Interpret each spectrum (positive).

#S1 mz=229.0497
abundant, 30-100%: 201.054 [C12H9O3+] 229.050 [precursor]
less abundant, 10-30%: 186.031 [C11H6O3+•]
low abundance, 0-10%: 117.070 145.065 214.026
What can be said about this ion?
Composition C13H9O4+; not identified further. Eluted at 8.9 min.

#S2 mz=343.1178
abundant, 30-100%: 229.050 [C13H9O4+]
less abundant, 10-30%: 283.096 [C17H15O4+]
low abundance, 0-10%: 67.054 201.054 213.055 217.049 223.076 241.049 243.065 251.069 253.050 255.101 268.073 301.107 [C17H17O5+]
Which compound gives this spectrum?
Composition C19H19O6+; not identified further. Likely class: Coumarins and derivatives. Eluted at 8.9 min.
Ranked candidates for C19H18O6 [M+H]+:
- C=C(C)C(Cc1c2occc2c(OC)c2ccc(=O)oc12)OC(C)=O, p=10%
- COc1c2ccoc2c(CC=C(C)COC(C)=O)c2oc(=O)ccc12 (in silico), p=4%
- other, p=86%

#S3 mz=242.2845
abundant, 30-100%: 242.284 [precursor]
less abundant, 10-30%: 57.070 [C4H9+] 71.086 [C5H11+]
low abundance, 0-10%: 126.073 130.159 [C8H20N+]
Which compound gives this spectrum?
Composition C16H36N+; not identified further. Likely class: Organonitrogen compounds. Eluted at 9.0 min.

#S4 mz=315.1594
abundant, 30-100%: 259.096 [C15H15O4+] 315.159 [precursor]
less abundant, 10-30%: 241.086 [C15H13O3+] 255.101 [C16H15O3+ (piece *C1Cc2cc3cc(C(C)(C)C=C)c(=O)oc3cc2O1)] 273.112 [C16H17O4+]
low abundance, 0-10%: 93.928 187.038 201.054 [C12H9O3+] 223.075 226.061
What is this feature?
[M+H]+ of 6-(1,1-dimethylallyl)-2-(1-hydroxy-1-methylethyl)-2,3-dihydro-7h-furo[3,2-g]chromen-7-one (C19H22O4); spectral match. C=CC(C)(C)c1cc2cc3c(cc2oc1=O)OC(C(C)(C)O)C3 A positional isomer or stereoisomer could give the same spectrum. Belongs to Coumarins and derivatives. Eluted at 9.1 min.

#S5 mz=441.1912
abundant, 30-100%: 195.029 [C9H7O5+] 231.065 [C13H11O4+] 249.076 [C13H13O5+] 313.070 [C17H13O6+] 385.127 [C21H21O7+] 441.190 [precursor]
less abundant, 10-30%: 137.060 [C8H9O2+] 267.087 [C13H15O6+]
low abundance, 0-10%: 63.096 84.864 123.044 [C7H7O2+] 165.018 [C8H5O4+] 191.034 [C10H7O4+] 215.070 [C13H11O3+] 242.049
What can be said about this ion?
Likely formula C25H28O7 ([M+H]+, ion C25H29O7+). Likely class: Flavonoids. Eluted at 9.1 min.

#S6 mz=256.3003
abundant, 30-100%: 256.300 [precursor]
less abundant, 10-30%: 57.070 [C4H9+] 71.086 [C5H11+] 144.175 [C9H22N+]
low abundance, 0-10%: 70.981 84.960 158.928 168.903 176.939 183.846 204.935 232.928
Annotation?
Composition C17H38N+; not identified further. Likely class: Organonitrogen compounds. Eluted at 9.3 min.

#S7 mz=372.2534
abundant, 30-100%: 173.083 [C11H11NO+•] 298.179 [C19H24NO2+] 338.248 354.242 [C23H32NO2+]
less abundant, 10-30%: 186.091 [C12H12NO+] 286.179 [C18H24NO2+]
low abundance, 0-10%: 59.052 268.170 [C18H22NO+] 354.201
What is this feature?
Likely formula C23H33NO3 ([M+H]+, ion C23H34NO3+). Likely class: Quinolines and derivatives. Eluted at 9.8 min.

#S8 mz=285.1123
abundant, 30-100%: 255.065 [C15H11O4+] 285.112 [precursor]
less abundant, 10-30%: 270.088 [C16H14O4+•]
low abundance, 0-10%: 183.080 197.096 199.075 201.054 [C12H9O3+] 211.075 [C14H11O2+] 215.070 215.106 225.091 [C15H13O2+] 227.034 [C13H7O4+] 227.069 228.078 229.122 239.106 242.057 243.101 253.049 268.073 269.081 283.096
What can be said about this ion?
Likely formula C17H16O4 ([M+H]+, ion C17H17O4+). Likely class: Coumarins and derivatives. Eluted at 10.0 min.

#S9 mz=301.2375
abundant, 30-100%: 57.034 [C3H5O+] 117.055 [C5H9O3+]
less abundant, 10-30%: 61.029 [C2H5O2+]
low abundance, 0-10%: 53.976 69.070 75.044 97.101 103.006 121.102
What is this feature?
Likely formula C17H32O4 ([M+H]+, ion C17H33O4+). Eluted at 10.7 min.
Ranked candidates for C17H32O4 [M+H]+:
- CCCCCCCCCCCC1OCC2OCC(O)C2O1, p=12%
- CCCCCCCCCCCC1OCC(COC(C)=O)O1 (in silico), p=4%
- other, p=84%

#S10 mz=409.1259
abundant, 30-100%: 227.070 [C14H11O3+] 245.081 [C14H13O4+] 309.073 [C16H14NaO5+] 409.126 [precursor]
less abundant, 10-30%: 83.049
low abundance, 0-10%: 52.996 85.099 158.905 175.039 [C10H7O3+] 287.092 [C16H15O5+ (piece *C1c2c(ccc3ccc(=O)oc23)OC(C)(C)C1OC(C)=O)] 349.327 353.689
What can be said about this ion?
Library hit: (9-acetyloxy-8,8-dimethyl-2-oxo-9,10-dihydropyrano[2,3-f]chromen-10-yl) (Z)-2-methylbut-2-enoate; C21H22O7; [M+Na]+; c1cc2c(c3oc(=O)ccc13)C(OC(=O)C(C)=CC)C(OC(C)=O)C(C)(C)O2. Eluted at 10.7 min.

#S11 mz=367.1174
abundant, 30-100%: 231.065 [C13H11O4+] 249.076 [C13H13O5+]
less abundant, 10-30%: 135.081 [C9H11O+] 189.018 207.029 [C10H7O5+] 367.116 [precursor]
low abundance, 0-10%: 189.054 [C11H9O3+] 211.077 278.294 363.977
Which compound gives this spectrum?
Composition C21H19O6+; not identified further. Eluted at 10.8 min.

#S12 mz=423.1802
abundant, 30-100%: 231.065 [C13H11O4+] 249.076 [C13H13O5+] 367.118 [C21H19O6+]
less abundant, 10-30%: 135.080 [C9H11O+] 287.128 [C17H19O4+]
low abundance, 0-10%: 51.900 62.958 67.084 160.965 163.076 189.018 189.055 [C11H9O3+] 207.028 [C10H7O5+] 207.066 213.056 257.082 273.918 325.107 382.863 423.180 [precursor]
Which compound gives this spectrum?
Composition C25H27O6+; not identified further. Eluted at 10.8 min.

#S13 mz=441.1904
abundant, 30-100%: 231.065 [C13H11O4+] 249.076 [C13H13O5+] 367.117 [C21H19O6+]
less abundant, 10-30%: 287.129 313.070 [C17H13O6+] 385.127 [C21H21O7+]
low abundance, 0-10%: 75.951 86.105 155.057 184.010 189.018 189.055 [C11H9O3+] 195.028 [C9H7O5+] 207.030 [C10H7O5+] 310.998
What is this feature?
Composition C25H29O7+; not identified further. Likely class: Flavonoids. Eluted at 11.0 min.

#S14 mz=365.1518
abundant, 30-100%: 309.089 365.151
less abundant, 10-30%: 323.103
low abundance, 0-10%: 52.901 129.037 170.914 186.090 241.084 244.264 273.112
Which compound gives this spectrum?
No annotation. Eluted at 11.2 min.

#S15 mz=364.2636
abundant, 30-100%: 364.263 [precursor]
less abundant, 10-30%: 173.083 [C11H11NO+•] 186.091 [C12H12NO+]
low abundance, 0-10%: 187.098 [C12H13NO+•] 200.107 [C13H14NO+] 275.009 352.088
Best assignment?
Composition C25H34NO+; not identified further. Likely class: Quinolines and derivatives. Eluted at 11.2 min.

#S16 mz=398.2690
abundant, 30-100%: 173.084 [C11H11NO+•] 186.091 [C12H12NO+] 364.263 380.258 [C25H34NO2+]
less abundant, 10-30%: 212.107 [C14H14NO+] 268.169 [C18H22NO+] 280.169 [C19H22NO+]
low abundance, 0-10%: 138.882 184.074 187.098 198.090 200.106 [C13H14NO+] 228.137 [C15H18NO+] 234.978 298.181 310.178 342.282 362.248 [C25H32NO+]
Annotation?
Likely formula C25H35NO3 ([M+H]+, ion C25H36NO3+). Likely class: Quinolines and derivatives. Eluted at 11.2 min.
Ranked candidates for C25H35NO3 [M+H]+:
- CCCCCC=CC=CC(CCCCCc1cc(=O)c2ccccc2n1C)OO (in silico), p=8%
- CCCCCC1OC1C=CC(O)CCCCCc1cc(=O)c2ccccc2n1C (in silico), p=4%
- other, p=88%

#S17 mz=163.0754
abundant, 30-100%: 105.070 [C8H9+] 133.065 [C9H9O+] 135.044 [C8H7O2+] 163.075 [precursor]
less abundant, 10-30%: 84.960 107.049 [C7H7O+] 119.049 [C8H7O+]
low abundance, 0-10%: 55.018 79.054 [C6H7+] 91.054 [C7H7+] 95.049 102.970 103.054 [C8H7+] 105.033 120.981 122.036 140.029 151.075
What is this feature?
Composition C10H11O2+; not identified further. Likely class: Benzodioxoles. Eluted at 11.3 min.

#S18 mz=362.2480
abundant, 30-100%: 362.248 [precursor]
less abundant, 10-30%: 173.084 [C11H11NO+•] 186.091 [C12H12NO+]
low abundance, 0-10%: 65.946 129.144 187.100 [C12H13NO+•] 204.807 212.107 [C14H14NO+] 304.074 314.706
What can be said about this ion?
Ion formula probably C25H32NO+. Likely class: Quinolines and derivatives. Eluted at 11.4 min.

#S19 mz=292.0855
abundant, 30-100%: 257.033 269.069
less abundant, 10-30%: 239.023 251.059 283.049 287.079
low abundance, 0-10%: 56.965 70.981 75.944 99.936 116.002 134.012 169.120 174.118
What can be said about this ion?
Not annotated. Eluted at 11.4 min.

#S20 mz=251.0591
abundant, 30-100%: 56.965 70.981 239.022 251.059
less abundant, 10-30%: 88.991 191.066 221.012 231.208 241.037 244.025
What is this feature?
Unknown. Eluted at 11.4 min.

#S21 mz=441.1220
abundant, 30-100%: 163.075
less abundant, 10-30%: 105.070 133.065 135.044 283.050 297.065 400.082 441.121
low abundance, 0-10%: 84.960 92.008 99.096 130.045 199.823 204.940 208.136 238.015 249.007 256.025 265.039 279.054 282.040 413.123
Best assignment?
Not annotated. Eluted at 11.4 min.

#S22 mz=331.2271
abundant, 30-100%: 259.169 [C17H23O2+] 313.216 [C21H29O2+] 331.227 [precursor]
less abundant, 10-30%: 189.091 [C12H13O2+] 217.123 [C14H17O2+]
low abundance, 0-10%: 64.978 66.983 67.055 [C5H7+] 103.058 161.059 [C10H9O2+] 171.081 [C12H11O+] 173.096 [C12H13O+] 203.106 [C13H15O2+] 215.107 [C14H15O2+] 227.105 243.137 [C16H19O2+] 257.153 [C17H21O2+] 291.233
Identity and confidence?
Composition C21H31O3+; not identified further. Eluted at 12.0 min.

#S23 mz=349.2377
abundant, 30-100%: 259.169 [C17H23O2+] 313.216 [C21H29O2+] 331.227 [C21H31O3+]
less abundant, 10-30%: 277.180 [C17H25O3+] 349.238 [precursor]
low abundance, 0-10%: 67.055 105.081 157.101 [C12H13+] 175.075 [C11H11O2+] 189.091 [C12H13O2+] 203.106 [C13H15O2+] 205.122 [C13H17O2+] 217.122 [C14H17O2+] 221.119 243.137 245.154
What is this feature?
Composition C21H33O4+; not identified further. Eluted at 12.0 min.

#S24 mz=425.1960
abundant, 30-100%: 195.029 [C9H7O5+] 233.081 [C13H13O4+] 313.071 [C17H13O6+] 369.133 [C21H21O6+]
less abundant, 10-30%: 137.060 [C8H9O2+] 177.018 [C9H5O4+] 251.091 [C13H15O5+]
low abundance, 0-10%: 90.976 123.044 [C7H7O2+] 220.934 231.817 287.747 295.061 [C17H11O5+] 422.985 425.195 [precursor]
Best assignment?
Likely formula C25H28O6 ([M+H]+, ion C25H29O6+). Likely class: Flavonoids. Eluted at 12.1 min.

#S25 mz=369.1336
abundant, 30-100%: 195.029 [C9H7O5+] 233.081 [C13H13O4+] 313.071 [C17H13O6+]
less abundant, 10-30%: 137.060 [C8H9O2+] 177.018 [C9H5O4+] 251.091 [C13H15O5+] 369.133 [precursor]
low abundance, 0-10%: 81.034 109.028 123.044 [C7H7O2+] 203.034 295.060
Annotation?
Composition C21H21O6+; not identified further. Co-elutes with S24, which gives this ion as a fragment: possibly formed in the source. Eluted at 12.1 min.

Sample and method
MS platform: Q Exactive
Preparation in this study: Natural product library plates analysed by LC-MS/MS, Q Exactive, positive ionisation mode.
This injection: material: natural product library plate; method: Q Exactive, positive mode
Project: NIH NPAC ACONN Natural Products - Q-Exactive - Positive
